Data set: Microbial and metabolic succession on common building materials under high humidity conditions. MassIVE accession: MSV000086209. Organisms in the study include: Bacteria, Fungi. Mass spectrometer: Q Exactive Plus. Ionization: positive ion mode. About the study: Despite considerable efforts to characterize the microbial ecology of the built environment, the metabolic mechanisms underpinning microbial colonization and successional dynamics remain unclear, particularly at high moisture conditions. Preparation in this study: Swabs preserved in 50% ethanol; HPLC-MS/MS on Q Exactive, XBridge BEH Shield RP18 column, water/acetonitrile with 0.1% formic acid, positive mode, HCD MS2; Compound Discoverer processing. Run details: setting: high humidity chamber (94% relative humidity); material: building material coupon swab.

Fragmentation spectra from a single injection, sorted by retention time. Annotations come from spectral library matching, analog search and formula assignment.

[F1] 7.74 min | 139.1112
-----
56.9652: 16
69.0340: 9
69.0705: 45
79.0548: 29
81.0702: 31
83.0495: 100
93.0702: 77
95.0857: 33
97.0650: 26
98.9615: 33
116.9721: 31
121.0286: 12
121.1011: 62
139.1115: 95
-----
The ion is C9H15O+. Possibly formed in the source.
Peak assignments: 69.0340: C4H5O+ | 69.0705: C5H9+ | 79.0548: C6H7+ | 81.0702: C6H9+ | 83.0495: C5H7O+ | 93.0702: C7H9+ | 95.0857: C7H11+ | 97.0650: C6H9O+ | 121.1011: C9H13+ | 139.1115: C9H15O+ precursor

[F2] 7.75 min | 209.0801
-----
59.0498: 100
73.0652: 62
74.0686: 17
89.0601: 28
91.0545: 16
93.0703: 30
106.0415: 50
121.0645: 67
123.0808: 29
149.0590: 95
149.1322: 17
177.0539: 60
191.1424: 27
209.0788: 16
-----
The ion is C11H13O4+.
Peak assignments: 59.0498: C3H7O+ | 73.0652: C4H9O+ | 89.0601: C4H9O2+ | 91.0545: C7H7+ | 93.0703: C7H9+ | 106.0415: C7H6O+• | 121.0645: C8H9O+ | 123.0808: C8H11O+ | 149.0590: C9H9O2+ | 177.0539: C10H9O3+ | 209.0788: C11H13O4+ precursor

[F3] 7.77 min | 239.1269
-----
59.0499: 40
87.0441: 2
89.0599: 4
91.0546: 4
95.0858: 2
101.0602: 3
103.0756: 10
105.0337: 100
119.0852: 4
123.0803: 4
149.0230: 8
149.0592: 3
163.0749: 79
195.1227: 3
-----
C13H19O4+; most likely C13H18O4 as [M+H]+. No structure assigned.
Candidates for C13H18O4 [M+H]+, with the chance of each: 2-[2-(2-methoxyethoxy)ethoxy]-1-phenylethanone, COCCOCCOCC(=O)c1ccccc1: 14% | 1-(2-hydroxypropoxy)propan-2-yl benzoate, CC(O)COCC(C)OC(=O)c1ccccc1: 9% | not listed: 77%
Peak assignments: 59.0499: C3H7O+ | 89.0599: C4H9O2+ | 103.0756: C5H11O2+ | 105.0337: C7H5O+ | 123.0803: C8H11O+ | 163.0749: C10H11O2+

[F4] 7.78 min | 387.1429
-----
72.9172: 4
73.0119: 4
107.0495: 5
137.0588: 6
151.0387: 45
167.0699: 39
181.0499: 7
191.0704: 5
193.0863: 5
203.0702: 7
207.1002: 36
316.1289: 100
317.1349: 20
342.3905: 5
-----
The ion is C21H23O7+.
Peak assignments: 107.0495: C7H7O+ | 137.0588: C8H9O2+ | 151.0387: C8H7O3+ | 167.0699: C9H11O3+ | 181.0499: C9H9O4+ | 191.0704: C11H11O3+ | 193.0863: C11H13O3+ | 203.0702: C12H11O3+ | 207.1002: C12H15O3+ | 316.1289: C18H20O5+•

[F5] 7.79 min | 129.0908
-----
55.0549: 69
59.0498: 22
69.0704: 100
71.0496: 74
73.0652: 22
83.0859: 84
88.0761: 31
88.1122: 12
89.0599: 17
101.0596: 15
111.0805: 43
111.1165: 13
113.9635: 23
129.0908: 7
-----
C7H13O2+; most likely C7H12O2 as [M+H]+. No structure assigned.
Peak assignments: 55.0549: C4H7+ | 59.0498: C3H7O+ | 69.0704: C5H9+ | 71.0496: C4H7O+ | 73.0652: C4H9O+ | 83.0859: C6H11+ | 101.0596: C5H9O2+ | 111.0805: C7H11O+ | 129.0908: C7H13O2+ precursor

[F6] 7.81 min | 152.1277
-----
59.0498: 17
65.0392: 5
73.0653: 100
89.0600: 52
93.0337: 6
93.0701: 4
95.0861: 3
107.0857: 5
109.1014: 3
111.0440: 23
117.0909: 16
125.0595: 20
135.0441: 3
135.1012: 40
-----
C6H18NO3+; most likely C6H14O3 as [M+NH4]+. No structure assigned. Likely class: Organooxygen compounds.
Candidates for C6H14O3 [M+NH4]+, with the chance of each: 2-(2-Ethoxyethoxy)ethanol, CCOCCOCCO: 50% | not listed: 50%
Peak assignments: 59.0498: C3H7O+ | 65.0392: C5H5+ | 73.0653: C4H9O+ | 89.0600: C4H9O2+ | 117.0909: C6H13O2+ | 135.1012: C6H15O3+

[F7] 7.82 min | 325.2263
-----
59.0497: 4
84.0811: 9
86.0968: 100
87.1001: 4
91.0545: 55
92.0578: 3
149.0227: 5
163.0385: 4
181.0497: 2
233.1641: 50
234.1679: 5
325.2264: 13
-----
Denatonium, C21H29N2O, [M]+, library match (level 2). SMILES CC[N+](CC)(CC(=O)Nc1c(C)cccc1C)Cc1ccccc1 Stereochemistry is not determined. Compound class: Organic acids and derivatives > Carboxylic acids and derivatives.
Peak assignments: 84.0811: C5H10N+ | 86.0968: C5H12N+ | 91.0545: C7H7+ benzyl/tropylium | 233.1641: C14H21N2O+ | 325.2264: C21H29N2O+ precursor

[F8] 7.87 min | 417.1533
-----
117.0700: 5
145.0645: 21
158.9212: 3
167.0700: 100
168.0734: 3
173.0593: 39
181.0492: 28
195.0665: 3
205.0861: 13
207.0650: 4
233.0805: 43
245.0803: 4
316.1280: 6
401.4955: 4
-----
The ion is C22H25O8+.
Candidates for C22H26O9 [M+H-H2O]+, with the chance of each: Ciwujiatone, COc1cc(C(=O)C2COC(c3cc(OC)c(O)c(OC)c3)C2CO)cc(OC)c1O: 34% | not listed: 66%
Peak assignments: 117.0700: C9H9+ | 145.0645: C10H9O+ | 167.0700: C9H11O3+ | 173.0593: C11H9O2+ | 181.0492: C9H9O4+ | 205.0861: C12H13O3+ | 233.0805: C13H13O4+ | 245.0803: C14H13O4+

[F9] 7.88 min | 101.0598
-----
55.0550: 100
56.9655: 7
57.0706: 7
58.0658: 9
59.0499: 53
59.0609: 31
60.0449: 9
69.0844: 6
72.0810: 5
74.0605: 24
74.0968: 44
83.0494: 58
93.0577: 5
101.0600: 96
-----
The ion is C5H9O2+. Likely class: Lactones. Possibly formed in the source.
Peak assignments: 55.0550: C4H7+ | 57.0706: C4H9+ | 59.0499: C3H7O+ | 83.0494: C5H7O+ | 101.0600: C5H9O2+ precursor

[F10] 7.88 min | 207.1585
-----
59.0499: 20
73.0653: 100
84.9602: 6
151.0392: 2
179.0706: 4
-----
C10H23O4+; most likely C10H22O4 as [M+H]+. No structure assigned. Likely class: Organooxygen compounds.
Candidates for C10H22O4 [M+H]+, with the chance of each: COCC(C)OCC(C)OCC(C)O: 44% | 2-[2-(2-methoxypropoxy)propoxy]propan-1-ol, COC(C)COC(C)COC(C)CO: 4% | not listed: 52%
Peak assignments: 59.0499: C3H7O+ | 73.0653: C4H9O+

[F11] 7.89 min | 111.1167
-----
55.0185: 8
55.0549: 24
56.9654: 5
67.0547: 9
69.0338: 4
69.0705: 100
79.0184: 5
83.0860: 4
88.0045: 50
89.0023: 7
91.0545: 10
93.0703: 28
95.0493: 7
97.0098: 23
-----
The ion is C8H15+.
Peak assignments: 55.0549: C4H7+ | 67.0547: C5H7+ | 69.0705: C5H9+ | 83.0860: C6H11+

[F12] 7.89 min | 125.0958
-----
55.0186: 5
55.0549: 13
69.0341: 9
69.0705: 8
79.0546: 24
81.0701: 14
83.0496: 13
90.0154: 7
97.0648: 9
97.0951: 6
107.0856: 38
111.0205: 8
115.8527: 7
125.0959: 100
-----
The ion is C8H13O+. Possibly formed in the source.
Peak assignments: 55.0186: C3H3O+ | 55.0549: C4H7+ | 69.0341: C4H5O+ | 69.0705: C5H9+ | 79.0546: C6H7+ | 81.0701: C6H9+ | 83.0496: C5H7O+ | 97.0648: C6H9O+ | 107.0856: C8H11+ | 125.0959: C8H13O+ precursor

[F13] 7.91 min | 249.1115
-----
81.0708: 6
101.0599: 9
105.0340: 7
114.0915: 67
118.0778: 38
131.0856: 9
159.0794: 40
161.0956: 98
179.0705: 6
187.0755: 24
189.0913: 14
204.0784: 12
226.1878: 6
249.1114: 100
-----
The ion is C14H17O4+.
Candidates for C14H16O4 [M+H]+, with the chance of each: COC(=O)C1(C)CCc2cc(OC)ccc2C1=O: 10% | not listed: 90%
Peak assignments: 81.0708: C6H9+ | 101.0599: C5H9O2+ | 105.0340: C7H5O+ | 118.0778: C9H10+• | 131.0856: C10H11+ | 159.0794: C11H11O+ | 161.0956: C11H13O+ | 179.0705: C10H11O3+ | 187.0755: C12H11O2+ | 189.0913: C12H13O2+ | 204.0784: C12H12O3+• | 249.1114: C14H17O4+ precursor

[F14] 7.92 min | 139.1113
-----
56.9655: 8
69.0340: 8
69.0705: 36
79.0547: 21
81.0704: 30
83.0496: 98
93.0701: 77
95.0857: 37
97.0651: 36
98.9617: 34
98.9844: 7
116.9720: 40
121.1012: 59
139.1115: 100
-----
The ion is C9H15O+.
Candidates for C9H14O [M+H]+, with the chance of each: 2,4-Nonadienal, CCCCC=CC=CC=O: 7% | Isophorone, CC1=CC(=O)CC(C)(C)C1: 7% | CC(C)C1C=CC(=O)CC1: 4% | not listed: 82%
Peak assignments: 69.0340: C4H5O+ | 69.0705: C5H9+ | 79.0547: C6H7+ | 81.0704: C6H9+ | 83.0496: C5H7O+ | 93.0701: C7H9+ | 95.0857: C7H11+ | 97.0651: C6H9O+ | 121.1012: C9H13+ | 139.1115: C9H15O+ precursor

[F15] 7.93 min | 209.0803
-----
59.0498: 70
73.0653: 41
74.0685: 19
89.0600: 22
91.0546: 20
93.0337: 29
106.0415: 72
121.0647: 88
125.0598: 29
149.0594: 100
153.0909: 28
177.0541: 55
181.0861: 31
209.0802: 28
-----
The ion is C11H13O4+.
Peak assignments: 59.0498: C3H7O+ | 73.0653: C4H9O+ | 89.0600: C4H9O2+ | 91.0546: C7H7+ | 93.0337: C6H5O+ | 106.0415: C7H6O+• | 121.0647: C8H9O+ | 125.0598: C7H9O2+ | 149.0594: C9H9O2+ | 153.0909: C9H13O2+ | 177.0541: C10H9O3+ | 181.0861: C10H13O3+ | 209.0802: C11H13O4+ precursor

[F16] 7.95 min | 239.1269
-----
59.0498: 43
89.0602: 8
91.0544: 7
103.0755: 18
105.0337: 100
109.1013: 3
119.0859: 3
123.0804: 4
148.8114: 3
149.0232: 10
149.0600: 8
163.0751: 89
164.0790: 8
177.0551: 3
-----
C13H19O4+; most likely C13H18O4 as [M+H]+. No structure assigned.
Candidates for C13H18O4 [M+H]+, with the chance of each: 2-[2-(2-methoxyethoxy)ethoxy]-1-phenylethanone, COCCOCCOCC(=O)c1ccccc1: 14% | 1-(2-hydroxypropoxy)propan-2-yl benzoate, CC(O)COCC(C)OC(=O)c1ccccc1: 9% | not listed: 77%
Peak assignments: 59.0498: C3H7O+ | 89.0602: C4H9O2+ | 91.0544: C7H7+ | 103.0755: C5H11O2+ | 105.0337: C7H5O+ | 123.0804: C8H11O+ | 149.0600: C9H9O2+ | 163.0751: C10H11O2+

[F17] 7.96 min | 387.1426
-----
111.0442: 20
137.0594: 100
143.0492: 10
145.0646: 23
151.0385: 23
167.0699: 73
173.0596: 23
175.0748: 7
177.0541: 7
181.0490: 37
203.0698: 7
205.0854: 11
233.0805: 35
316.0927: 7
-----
The ion is C21H23O7+.
Peak assignments: 111.0442: C6H7O2+ | 137.0594: C8H9O2+ | 143.0492: C10H7O+ | 145.0646: C10H9O+ | 151.0385: C8H7O3+ | 167.0699: C9H11O3+ | 173.0596: C11H9O2+ | 175.0748: C11H11O2+ | 177.0541: C10H9O3+ | 181.0490: C9H9O4+ | 203.0698: C12H11O3+ | 205.0854: C12H13O3+ | 233.0805: C13H13O4+

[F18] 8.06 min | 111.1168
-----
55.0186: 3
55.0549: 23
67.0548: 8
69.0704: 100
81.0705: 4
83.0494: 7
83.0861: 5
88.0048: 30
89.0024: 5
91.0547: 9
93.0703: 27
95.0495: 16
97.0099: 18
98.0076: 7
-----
The ion is C8H15+.
Peak assignments: 55.0549: C4H7+ | 67.0548: C5H7+ | 69.0704: C5H9+ | 81.0705: C6H9+ | 83.0861: C6H11+

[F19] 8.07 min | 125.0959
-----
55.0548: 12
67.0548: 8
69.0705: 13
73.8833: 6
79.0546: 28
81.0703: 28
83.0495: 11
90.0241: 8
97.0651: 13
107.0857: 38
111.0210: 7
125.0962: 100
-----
The ion is C8H13O+.
Peak assignments: 55.0548: C4H7+ | 67.0548: C5H7+ | 69.0705: C5H9+ | 79.0546: C6H7+ | 81.0703: C6H9+ | 83.0495: C5H7O+ | 97.0651: C6H9O+ | 107.0857: C8H11+ | 125.0962: C8H13O+ precursor

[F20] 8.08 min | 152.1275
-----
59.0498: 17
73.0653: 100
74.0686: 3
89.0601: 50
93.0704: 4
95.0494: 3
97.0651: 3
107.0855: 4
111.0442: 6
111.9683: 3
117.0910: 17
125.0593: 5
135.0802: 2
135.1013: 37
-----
C6H18NO3+; most likely C6H14O3 as [M+NH4]+. No structure assigned. Likely class: Organooxygen compounds.
Candidates for C6H14O3 [M+NH4]+, with the chance of each: 2-(2-Ethoxyethoxy)ethanol, CCOCCOCCO: 50% | not listed: 50%
Peak assignments: 59.0498: C3H7O+ | 73.0653: C4H9O+ | 89.0601: C4H9O2+ | 117.0910: C6H13O2+ | 135.1013: C6H15O3+

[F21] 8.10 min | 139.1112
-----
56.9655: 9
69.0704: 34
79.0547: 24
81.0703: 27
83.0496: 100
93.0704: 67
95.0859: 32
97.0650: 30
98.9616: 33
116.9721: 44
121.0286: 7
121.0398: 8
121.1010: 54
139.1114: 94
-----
The ion is C9H15O+.
Candidates for C9H14O [M+H]+, with the chance of each: 2,4-Nonadienal, CCCCC=CC=CC=O: 15% | Isophorone, CC1=CC(=O)CC(C)(C)C1: 10% | CC(C)C1C=CC(=O)CC1: 4% | not listed: 71%
Peak assignments: 69.0704: C5H9+ | 79.0547: C6H7+ | 81.0703: C6H9+ | 83.0496: C5H7O+ | 93.0704: C7H9+ | 95.0859: C7H11+ | 97.0650: C6H9O+ | 121.1010: C9H13+ | 139.1114: C9H15O+ precursor

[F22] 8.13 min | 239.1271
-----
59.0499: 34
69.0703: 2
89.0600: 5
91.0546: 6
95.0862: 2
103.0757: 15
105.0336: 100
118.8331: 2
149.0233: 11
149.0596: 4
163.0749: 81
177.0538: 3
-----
C13H19O4+; most likely C13H18O4 as [M+H]+. No structure assigned.
Candidates for C13H18O4 [M+H]+, with the chance of each: 2-[2-(2-methoxyethoxy)ethoxy]-1-phenylethanone, COCCOCCOCC(=O)c1ccccc1: 14% | 1-(2-hydroxypropoxy)propan-2-yl benzoate, CC(O)COCC(C)OC(=O)c1ccccc1: 9% | not listed: 77%
Peak assignments: 59.0499: C3H7O+ | 89.0600: C4H9O2+ | 91.0546: C7H7+ | 103.0757: C5H11O2+ | 105.0336: C7H5O+ | 163.0749: C10H11O2+

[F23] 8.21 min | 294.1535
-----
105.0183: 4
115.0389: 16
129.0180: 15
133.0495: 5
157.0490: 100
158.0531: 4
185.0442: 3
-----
Neutral formula C12H20O7 ([M+NH4]+); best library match Triethyl citrate, SMILES CCOC(=O)CC(O)(CC(=O)OCC)C(=O)OCC. (Organic acids and derivatives / Carboxylic acids and derivatives).
Peak assignments: 105.0183: C3H5O4+ | 115.0389: C5H7O3+ | 129.0180: C5H5O4+ | 133.0495: C5H9O4+ | 157.0490: C7H9O4+

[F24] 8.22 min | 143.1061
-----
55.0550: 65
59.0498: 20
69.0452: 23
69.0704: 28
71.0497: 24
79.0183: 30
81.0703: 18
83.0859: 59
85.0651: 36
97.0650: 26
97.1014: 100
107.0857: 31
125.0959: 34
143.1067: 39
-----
C8H15O2+; most likely C8H14O2 as [M+H]+. No structure assigned.
Peak assignments: 55.0550: C4H7+ | 59.0498: C3H7O+ | 69.0704: C5H9+ | 71.0497: C4H7O+ | 81.0703: C6H9+ | 83.0859: C6H11+ | 85.0651: C5H9O+ | 97.0650: C6H9O+ | 97.1014: C7H13+ | 107.0857: C8H11+ | 125.0959: C8H13O+ | 143.1067: C8H15O2+ precursor

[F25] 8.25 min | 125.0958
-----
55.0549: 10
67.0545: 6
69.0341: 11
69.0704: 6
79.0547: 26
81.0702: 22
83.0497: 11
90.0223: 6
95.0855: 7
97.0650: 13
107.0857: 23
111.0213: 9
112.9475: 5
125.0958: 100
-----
The ion is C8H13O+.
Peak assignments: 55.0549: C4H7+ | 67.0545: C5H7+ | 69.0341: C4H5O+ | 69.0704: C5H9+ | 79.0547: C6H7+ | 81.0702: C6H9+ | 83.0497: C5H7O+ | 95.0855: C7H11+ | 97.0650: C6H9O+ | 107.0857: C8H11+ | 125.0958: C8H13O+ precursor

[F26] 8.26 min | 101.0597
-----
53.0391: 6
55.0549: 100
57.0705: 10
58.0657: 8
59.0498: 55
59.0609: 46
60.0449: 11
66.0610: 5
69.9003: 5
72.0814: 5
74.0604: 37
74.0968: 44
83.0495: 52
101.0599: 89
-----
The ion is C5H9O2+. Likely class: Lactones. Possibly formed in the source.
Peak assignments: 53.0391: C4H5+ | 55.0549: C4H7+ | 57.0705: C4H9+ | 59.0498: C3H7O+ | 83.0495: C5H7O+ | 101.0599: C5H9O2+ precursor

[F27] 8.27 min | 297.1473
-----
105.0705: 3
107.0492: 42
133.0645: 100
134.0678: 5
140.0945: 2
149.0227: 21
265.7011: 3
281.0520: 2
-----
The ion is C19H21O3+.
Peak assignments: 107.0492: C7H7O+ | 133.0645: C9H9O+ | 149.0227: C8H5O3+

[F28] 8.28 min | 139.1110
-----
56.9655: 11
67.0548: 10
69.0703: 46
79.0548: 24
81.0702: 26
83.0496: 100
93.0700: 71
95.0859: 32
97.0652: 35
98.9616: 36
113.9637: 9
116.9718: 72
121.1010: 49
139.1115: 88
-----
The ion is C9H15O+.
Candidates for C9H14O [M+H]+, with the chance of each: 2,4-Nonadienal, CCCCC=CC=CC=O: 15% | Isophorone, CC1=CC(=O)CC(C)(C)C1: 10% | CC(C)C1C=CC(=O)CC1: 4% | not listed: 71%
Peak assignments: 67.0548: C5H7+ | 69.0703: C5H9+ | 79.0548: C6H7+ | 81.0702: C6H9+ | 83.0496: C5H7O+ | 93.0700: C7H9+ | 95.0859: C7H11+ | 97.0652: C6H9O+ | 121.1010: C9H13+ | 139.1115: C9H15O+ precursor

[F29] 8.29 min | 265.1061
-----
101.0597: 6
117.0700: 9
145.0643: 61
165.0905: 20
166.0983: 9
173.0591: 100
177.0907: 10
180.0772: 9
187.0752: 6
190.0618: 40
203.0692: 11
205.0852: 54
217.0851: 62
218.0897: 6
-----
The ion is C14H17O5+.
Peak assignments: 101.0597: C5H9O2+ | 117.0700: C9H9+ | 145.0643: C10H9O+ | 165.0905: C10H13O2+ | 173.0591: C11H9O2+ | 177.0907: C11H13O2+ | 187.0752: C12H11O2+ | 190.0618: C11H10O3+• | 203.0692: C12H11O3+ | 205.0852: C12H13O3+ | 217.0851: C13H13O3+

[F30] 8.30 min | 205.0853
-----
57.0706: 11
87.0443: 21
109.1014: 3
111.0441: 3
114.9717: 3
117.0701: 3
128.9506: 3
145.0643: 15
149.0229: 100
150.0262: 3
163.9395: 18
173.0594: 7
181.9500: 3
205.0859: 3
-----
The ion is C12H13O3+.
Peak assignments: 57.0706: C4H9+ | 87.0443: C4H7O2+ | 145.0643: C10H9O+ | 149.0229: C8H5O3+ | 173.0594: C11H9O2+ | 205.0859: C12H13O3+ precursor

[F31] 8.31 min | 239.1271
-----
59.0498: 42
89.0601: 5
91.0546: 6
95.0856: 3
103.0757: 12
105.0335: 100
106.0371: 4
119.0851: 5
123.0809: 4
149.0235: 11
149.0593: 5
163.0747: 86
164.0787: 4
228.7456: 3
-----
C13H19O4+; most likely C13H18O4 as [M+H]+. No structure assigned.
Candidates for C13H18O4 [M+H]+, with the chance of each: 2-[2-(2-methoxyethoxy)ethoxy]-1-phenylethanone, COCCOCCOCC(=O)c1ccccc1: 14% | 1-(2-hydroxypropoxy)propan-2-yl benzoate, CC(O)COCC(C)OC(=O)c1ccccc1: 9% | not listed: 77%
Peak assignments: 59.0498: C3H7O+ | 89.0601: C4H9O2+ | 91.0546: C7H7+ | 103.0757: C5H11O2+ | 105.0335: C7H5O+ | 119.0851: C9H11+ | 149.0593: C9H9O2+ | 163.0747: C10H11O2+

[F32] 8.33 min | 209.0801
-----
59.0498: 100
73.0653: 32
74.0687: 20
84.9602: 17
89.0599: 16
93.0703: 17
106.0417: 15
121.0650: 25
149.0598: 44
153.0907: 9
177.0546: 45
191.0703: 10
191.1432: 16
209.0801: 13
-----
The ion is C11H13O4+.
Peak assignments: 59.0498: C3H7O+ | 73.0653: C4H9O+ | 89.0599: C4H9O2+ | 93.0703: C7H9+ | 106.0417: C7H6O+• | 121.0650: C8H9O+ | 149.0598: C9H9O2+ | 153.0907: C9H13O2+ | 177.0546: C10H9O3+ | 191.0703: C11H11O3+ | 209.0801: C11H13O4+ precursor

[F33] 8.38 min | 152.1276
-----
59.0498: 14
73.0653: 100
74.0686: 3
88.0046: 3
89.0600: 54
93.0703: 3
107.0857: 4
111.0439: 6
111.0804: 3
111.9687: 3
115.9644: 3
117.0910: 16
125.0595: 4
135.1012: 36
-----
C6H18NO3+; most likely C6H14O3 as [M+NH4]+. No structure assigned. Likely class: Organooxygen compounds.
Candidates for C6H14O3 [M+NH4]+, with the chance of each: 2-(2-Ethoxyethoxy)ethanol, CCOCCOCCO: 50% | not listed: 50%
Peak assignments: 59.0498: C3H7O+ | 73.0653: C4H9O+ | 89.0600: C4H9O2+ | 117.0910: C6H13O2+ | 135.1012: C6H15O3+
